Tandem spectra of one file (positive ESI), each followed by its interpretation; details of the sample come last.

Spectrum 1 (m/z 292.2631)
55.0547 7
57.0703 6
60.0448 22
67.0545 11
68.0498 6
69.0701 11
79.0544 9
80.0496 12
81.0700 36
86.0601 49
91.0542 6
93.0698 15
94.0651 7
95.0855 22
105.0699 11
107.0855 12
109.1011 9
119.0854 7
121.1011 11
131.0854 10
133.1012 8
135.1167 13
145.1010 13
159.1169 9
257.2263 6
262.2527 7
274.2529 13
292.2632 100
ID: The ion is C19H34NO+. Confidence 0.92. Elutes at 5.7 min.
Fragment ions: 55.0547 C4H7+; 57.0703 C4H9+; 60.0448 C2H6NO+; 67.0545 C5H7+; 68.0498 C4H6N+; 69.0701 C5H9+; 79.0544 C6H7+; 80.0496 C5H6N+; 81.0700 C6H9+; 86.0601 C4H8NO+; 91.0542 C7H7+; 93.0698 C7H9+; 94.0651 C6H8N+; 95.0855 C7H11+; 105.0699 C8H9+; 107.0855 C8H11+; 109.1011 C8H13+; 119.0854 C9H11+; 121.1011 C9H13+; 131.0854 C10H11+; 133.1012 C10H13+; 135.1167 C10H15+; 145.1010 C11H13+; 159.1169 C12H15+; 257.2263 C19H29+ (loss of H2O + NH3); 262.2527 C18H32N+ (loss of CH2O); 274.2529 C19H32N+ (loss of H2O); 292.2632 C19H34NO+ precursor

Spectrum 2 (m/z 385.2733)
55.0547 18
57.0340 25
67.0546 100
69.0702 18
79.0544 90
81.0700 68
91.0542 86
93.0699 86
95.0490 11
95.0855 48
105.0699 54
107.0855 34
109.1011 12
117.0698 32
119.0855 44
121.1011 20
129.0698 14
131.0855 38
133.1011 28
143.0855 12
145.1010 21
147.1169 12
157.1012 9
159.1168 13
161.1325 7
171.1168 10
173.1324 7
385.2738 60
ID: The ion is C25H37O3+. Confidence 0.99. Elutes at 5.9 min.
Fragment ions: 55.0547 C4H7+; 57.0340 C3H5O+; 67.0546 C5H7+; 69.0702 C5H9+; 79.0544 C6H7+; 81.0700 C6H9+; 91.0542 C7H7+; 93.0699 C7H9+; 95.0490 C6H7O+; 95.0855 C7H11+; 105.0699 C8H9+; 107.0855 C8H11+; 109.1011 C8H13+; 117.0698 C9H9+; 119.0855 C9H11+; 121.1011 C9H13+; 129.0698 C10H9+; 131.0855 C10H11+; 133.1011 C10H13+; 143.0855 C11H11+; 145.1010 C11H13+; 147.1169 C11H15+; 157.1012 C12H13+; 159.1168 C12H15+; 161.1325 C12H17+; 171.1168 C13H15+; 173.1324 C13H17+; 385.2738 C25H37O3+ precursor

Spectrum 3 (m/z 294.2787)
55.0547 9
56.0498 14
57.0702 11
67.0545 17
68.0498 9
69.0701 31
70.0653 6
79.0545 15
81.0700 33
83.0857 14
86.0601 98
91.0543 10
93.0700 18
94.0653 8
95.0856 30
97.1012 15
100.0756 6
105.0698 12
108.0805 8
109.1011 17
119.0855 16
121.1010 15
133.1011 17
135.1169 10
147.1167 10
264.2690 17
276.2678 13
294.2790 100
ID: The ion is C19H36NO+. Confidence 0.99. Elutes at 5.9 min.
Fragment ions: 55.0547 C4H7+; 56.0498 C3H6N+; 57.0702 C4H9+; 67.0545 C5H7+; 68.0498 C4H6N+; 69.0701 C5H9+; 70.0653 C4H8N+; 79.0545 C6H7+; 81.0700 C6H9+; 83.0857 C6H11+; 86.0601 C4H8NO+; 91.0543 C7H7+; 93.0700 C7H9+; 94.0653 C6H8N+; 95.0856 C7H11+; 97.1012 C7H13+; 100.0756 C5H10NO+; 105.0698 C8H9+; 108.0805 C7H10N+; 109.1011 C8H13+; 119.0855 C9H11+; 121.1010 C9H13+; 133.1011 C10H13+; 135.1169 C10H15+; 147.1167 C11H15+; 264.2690 C18H34N+ (loss of CH2O); 276.2678 C19H34N+ (loss of H2O); 294.2790 C19H36NO+ precursor

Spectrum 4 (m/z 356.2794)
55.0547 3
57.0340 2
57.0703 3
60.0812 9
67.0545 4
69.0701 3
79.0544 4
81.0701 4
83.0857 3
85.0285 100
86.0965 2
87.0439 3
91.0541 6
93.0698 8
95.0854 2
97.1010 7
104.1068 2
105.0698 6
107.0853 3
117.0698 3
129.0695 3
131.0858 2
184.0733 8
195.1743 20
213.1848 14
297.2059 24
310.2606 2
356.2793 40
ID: Level 3: CAR 13:1 | C20H37NO4 | [M+H]+. Elutes at 5.4 min.
Fragment ions: 60.0812 C3H10N+; 79.0544 C6H7+; 81.0701 C6H9+; 85.0285 C4H5O2+; 91.0541 C7H7+; 93.0698 C7H9+; 97.1010 C7H13+; 105.0698 C8H9+; 195.1743 C13H23O+; 213.1848 C13H25O2+; 297.2059 C17H29O4+ (loss of C3H9N); 356.2793 C20H38NO4+ precursor

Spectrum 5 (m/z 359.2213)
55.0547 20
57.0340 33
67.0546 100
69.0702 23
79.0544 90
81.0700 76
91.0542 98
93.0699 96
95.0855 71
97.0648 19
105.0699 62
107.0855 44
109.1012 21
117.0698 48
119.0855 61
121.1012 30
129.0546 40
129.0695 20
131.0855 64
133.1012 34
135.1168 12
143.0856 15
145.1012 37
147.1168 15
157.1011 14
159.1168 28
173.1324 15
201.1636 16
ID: The ion is C22H31O4+. Confidence 1.00. Elutes at 5.4 min.
Fragment ions: 55.0547 C4H7+; 57.0340 C3H5O+; 67.0546 C5H7+; 69.0702 C5H9+; 79.0544 C6H7+; 81.0700 C6H9+; 91.0542 C7H7+; 93.0699 C7H9+; 95.0855 C7H11+; 97.0648 C6H9O+; 105.0699 C8H9+; 107.0855 C8H11+; 109.1012 C8H13+; 117.0698 C9H9+; 119.0855 C9H11+; 121.1012 C9H13+; 129.0546 C6H9O3+; 129.0695 C10H9+; 131.0855 C10H11+; 133.1012 C10H13+; 135.1168 C10H15+; 143.0856 C11H11+; 145.1012 C11H13+; 147.1168 C11H15+; 157.1011 C12H13+; 159.1168 C12H15+; 173.1324 C13H17+; 201.1636 C15H21+

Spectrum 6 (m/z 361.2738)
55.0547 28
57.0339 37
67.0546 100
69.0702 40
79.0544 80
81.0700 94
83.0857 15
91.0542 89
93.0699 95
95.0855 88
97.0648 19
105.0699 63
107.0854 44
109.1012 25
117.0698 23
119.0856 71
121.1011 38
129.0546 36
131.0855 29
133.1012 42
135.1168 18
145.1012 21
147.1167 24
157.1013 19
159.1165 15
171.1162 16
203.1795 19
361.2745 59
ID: The ion is C23H37O3+. Confidence 1.00. Elutes at 5.8 min.
Fragment ions: 55.0547 C4H7+; 57.0339 C3H5O+; 67.0546 C5H7+; 69.0702 C5H9+; 79.0544 C6H7+; 81.0700 C6H9+; 83.0857 C6H11+; 91.0542 C7H7+; 93.0699 C7H9+; 95.0855 C7H11+; 97.0648 C6H9O+; 105.0699 C8H9+; 107.0854 C8H11+; 109.1012 C8H13+; 117.0698 C9H9+; 119.0856 C9H11+; 121.1011 C9H13+; 129.0546 C6H9O3+; 131.0855 C10H11+; 133.1012 C10H13+; 135.1168 C10H15+; 145.1012 C11H13+; 147.1167 C11H15+; 157.1013 C12H13+; 159.1165 C12H15+; 171.1162 C13H15+; 203.1795 C15H23+; 361.2745 C23H37O3+ precursor

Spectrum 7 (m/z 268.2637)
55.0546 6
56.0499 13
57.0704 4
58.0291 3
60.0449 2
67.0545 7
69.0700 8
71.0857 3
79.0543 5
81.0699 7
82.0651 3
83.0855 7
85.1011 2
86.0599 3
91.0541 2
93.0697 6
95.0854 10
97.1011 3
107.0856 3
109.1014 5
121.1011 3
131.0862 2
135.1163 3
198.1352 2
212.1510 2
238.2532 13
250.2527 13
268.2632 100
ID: The ion is C17H34NO+. Confidence 1.00. Elutes at 5.7 min.
Fragment ions: 55.0546 C4H7+; 56.0499 C3H6N+; 57.0704 C4H9+; 58.0291 C2H4NO+; 60.0449 C2H6NO+; 67.0545 C5H7+; 69.0700 C5H9+; 71.0857 C5H11+; 79.0543 C6H7+; 81.0699 C6H9+; 82.0651 C5H8N+; 83.0855 C6H11+; 85.1011 C6H13+; 86.0599 C4H8NO+; 91.0541 C7H7+; 93.0697 C7H9+; 95.0854 C7H11+; 97.1011 C7H13+; 107.0856 C8H11+; 109.1014 C8H13+; 121.1011 C9H13+; 135.1163 C10H15+; 238.2532 C16H32N+ (loss of CH2O); 250.2527 C17H32N+ (loss of H2O); 268.2632 C17H34NO+ precursor

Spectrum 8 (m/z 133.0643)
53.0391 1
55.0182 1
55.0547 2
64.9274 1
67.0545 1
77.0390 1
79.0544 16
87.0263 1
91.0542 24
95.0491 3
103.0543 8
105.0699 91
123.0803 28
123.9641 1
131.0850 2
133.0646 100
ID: The ion is C9H9O+. Likely class: Benzene and substituted derivatives. Confidence 1.00. Elutes at 5.6 min.
Fragment ions: 79.0544 C6H7+ (loss of C3H2O); 91.0542 C7H7+ (loss of C2H2O); 103.0543 C8H7+ (loss of CH2O); 105.0699 C8H9+ (loss of CO); 133.0646 C9H9O+ precursor

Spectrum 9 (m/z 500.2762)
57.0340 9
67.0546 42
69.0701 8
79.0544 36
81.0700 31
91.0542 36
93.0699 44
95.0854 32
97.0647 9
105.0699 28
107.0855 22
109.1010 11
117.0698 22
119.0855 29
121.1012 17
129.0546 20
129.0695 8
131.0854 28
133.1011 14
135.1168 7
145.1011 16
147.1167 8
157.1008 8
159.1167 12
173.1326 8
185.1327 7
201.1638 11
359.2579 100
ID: lysophosphatidylethanolamine; LPE 20:5; C25H42NO7P; [M+H]+. Elutes at 5.7 min.
Fragment ions: 57.0340 C3H5O+; 67.0546 C5H7+; 69.0701 C5H9+; 79.0544 C6H7+; 81.0700 C6H9+; 91.0542 C7H7+; 93.0699 C7H9+; 95.0854 C7H11+; 97.0647 C6H9O+; 105.0699 C8H9+; 107.0855 C8H11+; 109.1010 C8H13+; 117.0698 C9H9+; 119.0855 C9H11+; 121.1012 C9H13+; 129.0546 C6H9O3+; 129.0695 C10H9+; 131.0854 C10H11+; 133.1011 C10H13+; 135.1168 C10H15+; 145.1011 C11H13+; 147.1167 C11H15+; 157.1008 C12H13+; 159.1167 C12H15+; 173.1326 C13H17+; 185.1327 C14H17+; 201.1638 C15H21+; 359.2579 C23H35O3+

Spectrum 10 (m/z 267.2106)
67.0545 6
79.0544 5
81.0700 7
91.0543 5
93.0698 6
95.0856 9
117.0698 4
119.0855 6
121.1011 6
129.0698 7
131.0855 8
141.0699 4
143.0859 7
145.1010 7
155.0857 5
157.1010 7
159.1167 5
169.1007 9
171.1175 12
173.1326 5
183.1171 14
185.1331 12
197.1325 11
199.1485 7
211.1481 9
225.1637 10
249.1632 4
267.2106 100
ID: The ion is C20H27+. Confidence 1.00. Elutes at 5.5 min.
Fragment ions: 67.0545 C5H7+; 79.0544 C6H7+; 81.0700 C6H9+; 91.0543 C7H7+; 93.0698 C7H9+; 95.0856 C7H11+; 117.0698 C9H9+; 119.0855 C9H11+; 121.1011 C9H13+; 129.0698 C10H9+; 131.0855 C10H11+; 141.0699 C11H9+; 143.0859 C11H11+; 145.1010 C11H13+; 155.0857 C12H11+; 157.1010 C12H13+; 159.1167 C12H15+; 169.1007 C13H13+ (loss of C7H14); 171.1175 C13H15+ (loss of C7H12); 173.1326 C13H17+ (loss of C7H10); 183.1171 C14H15+ (loss of C6H12); 185.1331 C14H17+ (loss of C6H10); 197.1325 C15H17+ (loss of C5H10); 199.1485 C15H19+ (loss of C5H8); 211.1481 C16H19+ (loss of C4H8); 225.1637 C17H21+ (loss of C3H6); 267.2106 C20H27+ precursor

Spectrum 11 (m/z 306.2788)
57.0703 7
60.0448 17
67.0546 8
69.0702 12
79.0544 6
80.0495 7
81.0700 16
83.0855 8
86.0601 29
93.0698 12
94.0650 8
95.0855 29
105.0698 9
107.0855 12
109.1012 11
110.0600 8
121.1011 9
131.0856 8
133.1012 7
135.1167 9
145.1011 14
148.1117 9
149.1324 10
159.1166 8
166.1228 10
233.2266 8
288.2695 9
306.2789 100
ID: The ion is C20H36NO+. Confidence 0.98. Elutes at 5.9 min.
Fragment ions: 57.0703 C4H9+; 60.0448 C2H6NO+; 67.0546 C5H7+; 69.0702 C5H9+; 79.0544 C6H7+; 80.0495 C5H6N+; 81.0700 C6H9+; 83.0855 C6H11+; 86.0601 C4H8NO+; 93.0698 C7H9+; 94.0650 C6H8N+; 95.0855 C7H11+; 105.0698 C8H9+; 107.0855 C8H11+; 109.1012 C8H13+; 110.0600 C6H8NO+; 121.1011 C9H13+; 131.0856 C10H11+; 133.1012 C10H13+; 135.1167 C10H15+; 145.1011 C11H13+; 148.1117 C10H14N+; 149.1324 C11H17+; 159.1166 C12H15+; 166.1228 C10H16NO+; 233.2266 C17H29+ (loss of C3H7NO); 288.2695 C20H34N+ (loss of H2O); 306.2789 C20H36NO+ precursor

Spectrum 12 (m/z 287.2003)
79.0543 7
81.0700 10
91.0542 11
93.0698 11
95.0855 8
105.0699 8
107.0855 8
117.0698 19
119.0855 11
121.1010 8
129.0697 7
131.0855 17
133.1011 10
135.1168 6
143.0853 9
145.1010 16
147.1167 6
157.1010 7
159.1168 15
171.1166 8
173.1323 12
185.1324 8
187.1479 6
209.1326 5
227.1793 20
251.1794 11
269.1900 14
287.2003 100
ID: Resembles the [M+H-H2O]+ spectrum of FA 20:5;O (m/z 301.2162); the precursor differs by -CH2. Ion formula C19H27O2+. The formula is firmer than the structure. Elutes at 5.9 min.
Fragment ions: 79.0543 C6H7+; 81.0700 C6H9+; 91.0542 C7H7+; 93.0698 C7H9+; 95.0855 C7H11+; 105.0699 C8H9+; 107.0855 C8H11+; 117.0698 C9H9+; 119.0855 C9H11+; 121.1010 C9H13+; 129.0697 C10H9+; 131.0855 C10H11+; 133.1011 C10H13+; 135.1168 C10H15+; 143.0853 C11H11+; 145.1010 C11H13+; 147.1167 C11H15+; 157.1010 C12H13+; 159.1168 C12H15+; 171.1166 C13H15+; 173.1323 C13H17+; 185.1324 C14H17+; 187.1479 C14H19+; 227.1793 C17H23+ (loss of C2H4O2); 251.1794 C19H23+ (loss of 2 H2O); 269.1900 C19H25O+ (loss of H2O); 287.2003 C19H27O2+ precursor

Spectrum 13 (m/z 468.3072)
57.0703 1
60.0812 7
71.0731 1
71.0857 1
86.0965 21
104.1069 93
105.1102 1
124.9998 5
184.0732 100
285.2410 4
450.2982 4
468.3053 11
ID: LPC 14:0, C22H46NO7P, [M+H]+; lysophosphatidylcholine by its class-specific fragments. Elutes at 5.9 min.
Fragment ions: 60.0812 C3H10N+; 86.0965 C5H12N+; 104.1069 C5H14NO+; 124.9998 C2H6O4P+; 184.0732 C5H15NO4P+; 450.2982 C22H45NO6P+ (loss of H2O); 468.3053 C22H47NO7P+ precursor

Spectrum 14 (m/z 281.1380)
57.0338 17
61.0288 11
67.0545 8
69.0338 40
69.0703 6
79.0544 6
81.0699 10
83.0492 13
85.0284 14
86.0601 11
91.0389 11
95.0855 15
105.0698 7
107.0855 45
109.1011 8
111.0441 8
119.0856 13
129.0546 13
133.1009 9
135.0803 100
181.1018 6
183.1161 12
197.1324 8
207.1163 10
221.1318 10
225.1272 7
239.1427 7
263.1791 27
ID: The ion is C15H21O5+. Confidence 1.00. Elutes at 5.6 min.
Chance of each structure for C15H22O6 [M+H-H2O]+: Cc1ccc(C2OC(CO)C(O)C(C(O)CO)O2)cc1C (0.18); Cc1ccc(C2OCC(O)C(C(O)C(O)CO)O2)cc1C (0.08); something else (0.74)
Fragment ions: 57.0338 C3H5O+; 61.0288 C2H5O2+; 67.0545 C5H7+; 69.0338 C4H5O+; 69.0703 C5H9+; 79.0544 C6H7+; 81.0699 C6H9+; 83.0492 C5H7O+; 85.0284 C4H5O2+; 91.0389 C3H7O3+; 95.0855 C7H11+; 105.0698 C8H9+; 107.0855 C8H11+; 109.1011 C8H13+; 111.0441 C6H7O2+; 119.0856 C9H11+; 129.0546 C6H9O3+; 133.1009 C10H13+; 135.0803 C9H11O+; 181.1018 C14H13+; 183.1161 C14H15+ (loss of CH6O5)

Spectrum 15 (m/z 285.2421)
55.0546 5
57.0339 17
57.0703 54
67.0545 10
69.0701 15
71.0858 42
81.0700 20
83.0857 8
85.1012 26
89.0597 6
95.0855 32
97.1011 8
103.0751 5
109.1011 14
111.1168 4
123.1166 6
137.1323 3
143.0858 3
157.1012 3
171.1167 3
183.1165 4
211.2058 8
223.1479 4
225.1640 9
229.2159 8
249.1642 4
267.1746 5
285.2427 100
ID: The ion is C17H33O3+. Likely class: Glycerolipids. Confidence 1.00. Elutes at 5.5 min.
Fragment ions: 55.0546 C4H7+; 57.0339 C3H5O+; 57.0703 C4H9+; 67.0545 C5H7+; 69.0701 C5H9+; 71.0858 C5H11+; 81.0700 C6H9+; 83.0857 C6H11+; 85.1012 C6H13+; 95.0855 C7H11+; 97.1011 C7H13+; 103.0751 C5H11O2+; 109.1011 C8H13+; 111.1168 C8H15+; 123.1166 C9H15+; 137.1323 C10H17+; 211.2058 C14H27O+ (loss of C3H6O2); 229.2159 C14H29O2+ (loss of C3H4O); 285.2427 C17H33O3+ precursor

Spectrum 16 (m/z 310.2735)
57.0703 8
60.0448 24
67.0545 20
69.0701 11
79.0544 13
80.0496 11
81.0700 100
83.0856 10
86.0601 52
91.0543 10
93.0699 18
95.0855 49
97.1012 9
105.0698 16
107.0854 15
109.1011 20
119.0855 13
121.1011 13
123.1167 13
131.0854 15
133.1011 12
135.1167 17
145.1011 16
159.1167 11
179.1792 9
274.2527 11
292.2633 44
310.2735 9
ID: The ion is C19H36NO2+. Confidence 1.00. Elutes at 5.7 min.
Fragment ions: 57.0703 C4H9+; 60.0448 C2H6NO+; 67.0545 C5H7+; 69.0701 C5H9+; 79.0544 C6H7+; 80.0496 C5H6N+; 81.0700 C6H9+; 83.0856 C6H11+; 86.0601 C4H8NO+; 91.0543 C7H7+; 93.0699 C7H9+; 95.0855 C7H11+; 97.1012 C7H13+; 105.0698 C8H9+; 107.0854 C8H11+; 109.1011 C8H13+; 119.0855 C9H11+; 121.1011 C9H13+; 123.1167 C9H15+; 131.0854 C10H11+; 133.1011 C10H13+; 135.1167 C10H15+; 145.1011 C11H13+; 159.1167 C12H15+; 179.1792 C13H23+; 274.2527 C19H32N+ (loss of 2 H2O); 292.2633 C19H34NO+ (loss of H2O); 310.2735 C19H36NO2+ precursor

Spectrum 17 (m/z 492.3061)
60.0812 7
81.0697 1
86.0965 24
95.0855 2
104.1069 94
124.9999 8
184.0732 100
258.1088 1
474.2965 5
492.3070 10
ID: Fragments are those of a lysophosphatidylcholine. Mass fits LPC 16:2, C24H46NO7P, as [M+H]+. The chain is known only by its carbons and double bonds. Elutes at 5.8 min.
Fragment ions: 60.0812 C3H10N+; 86.0965 C5H12N+; 104.1069 C5H14NO+; 124.9999 C2H6O4P+; 184.0732 C5H15NO4P+; 474.2965 C24H45NO6P+ (loss of H2O); 492.3070 C24H47NO7P+ precursor

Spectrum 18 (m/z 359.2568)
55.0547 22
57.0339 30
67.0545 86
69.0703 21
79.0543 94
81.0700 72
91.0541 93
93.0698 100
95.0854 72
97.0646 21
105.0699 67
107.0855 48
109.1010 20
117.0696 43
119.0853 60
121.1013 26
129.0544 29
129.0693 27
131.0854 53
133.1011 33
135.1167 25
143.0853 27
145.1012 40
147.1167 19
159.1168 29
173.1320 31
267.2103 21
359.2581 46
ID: The ion is C23H35O3+. Confidence 1.00. Elutes at 5.8 min.
Fragment ions: 55.0547 C4H7+; 57.0339 C3H5O+; 67.0545 C5H7+; 69.0703 C5H9+; 79.0543 C6H7+; 81.0700 C6H9+; 91.0541 C7H7+; 93.0698 C7H9+; 95.0854 C7H11+; 97.0646 C6H9O+; 105.0699 C8H9+; 107.0855 C8H11+; 109.1010 C8H13+; 117.0696 C9H9+; 119.0853 C9H11+; 121.1013 C9H13+; 129.0544 C6H9O3+; 129.0693 C10H9+; 131.0854 C10H11+; 133.1011 C10H13+; 135.1167 C10H15+; 143.0853 C11H11+; 145.1012 C11H13+; 147.1167 C11H15+; 159.1168 C12H15+; 173.1320 C13H17+; 267.2103 C20H27+ (loss of C3H8O3); 359.2581 C23H35O3+ precursor

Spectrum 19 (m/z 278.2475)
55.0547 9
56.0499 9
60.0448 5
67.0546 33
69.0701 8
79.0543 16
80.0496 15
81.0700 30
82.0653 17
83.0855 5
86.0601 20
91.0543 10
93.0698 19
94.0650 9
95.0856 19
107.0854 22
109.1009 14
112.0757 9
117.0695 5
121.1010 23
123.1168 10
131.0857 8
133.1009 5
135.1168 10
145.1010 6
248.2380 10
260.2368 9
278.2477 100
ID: The ion is C18H32NO+. Confidence 0.98. Elutes at 5.5 min.
Fragment ions: 55.0547 C4H7+; 56.0499 C3H6N+; 60.0448 C2H6NO+; 67.0546 C5H7+; 69.0701 C5H9+; 79.0543 C6H7+; 80.0496 C5H6N+; 81.0700 C6H9+; 82.0653 C5H8N+; 83.0855 C6H11+; 86.0601 C4H8NO+; 91.0543 C7H7+; 93.0698 C7H9+; 94.0650 C6H8N+; 95.0856 C7H11+; 107.0854 C8H11+; 109.1009 C8H13+; 112.0757 C6H10NO+; 117.0695 C9H9+; 121.1010 C9H13+; 123.1168 C9H15+; 131.0857 C10H11+; 133.1009 C10H13+; 135.1168 C10H15+; 145.1010 C11H13+; 248.2380 C17H30N+ (loss of CH2O); 260.2368 C18H30N+ (loss of H2O); 278.2477 C18H32NO+ precursor

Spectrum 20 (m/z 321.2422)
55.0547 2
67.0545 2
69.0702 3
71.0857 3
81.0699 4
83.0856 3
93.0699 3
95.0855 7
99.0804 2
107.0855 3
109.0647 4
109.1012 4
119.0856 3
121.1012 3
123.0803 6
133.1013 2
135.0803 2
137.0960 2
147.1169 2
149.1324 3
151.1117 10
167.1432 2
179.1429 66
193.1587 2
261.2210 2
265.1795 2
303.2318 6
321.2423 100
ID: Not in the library, but it fragments like FA 18:3;O offset by +26.0157 = +C2H2. Likely C20H32O3, observed as [M+H]+. The link is tentative. Elutes at 5.9 min.
Fragment ions: 55.0547 C4H7+; 67.0545 C5H7+; 69.0702 C5H9+; 71.0857 C5H11+; 81.0699 C6H9+; 83.0856 C6H11+; 93.0699 C7H9+; 95.0855 C7H11+; 99.0804 C6H11O+; 107.0855 C8H11+; 109.0647 C7H9O+; 109.1012 C8H13+; 119.0856 C9H11+; 121.1012 C9H13+; 123.0803 C8H11O+; 133.1013 C10H13+; 135.0803 C9H11O+; 137.0960 C9H13O+; 147.1169 C11H15+; 149.1324 C11H17+; 151.1117 C10H15O+; 179.1429 C12H19O+; 303.2318 C20H31O2+ (loss of H2O); 321.2423 C20H33O3+ precursor

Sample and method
Source given for the study: environmental samples
Instrument: Q Exactive
Method: C18 reversed-phase, positive mode, Q Exactive DDA
Dataset: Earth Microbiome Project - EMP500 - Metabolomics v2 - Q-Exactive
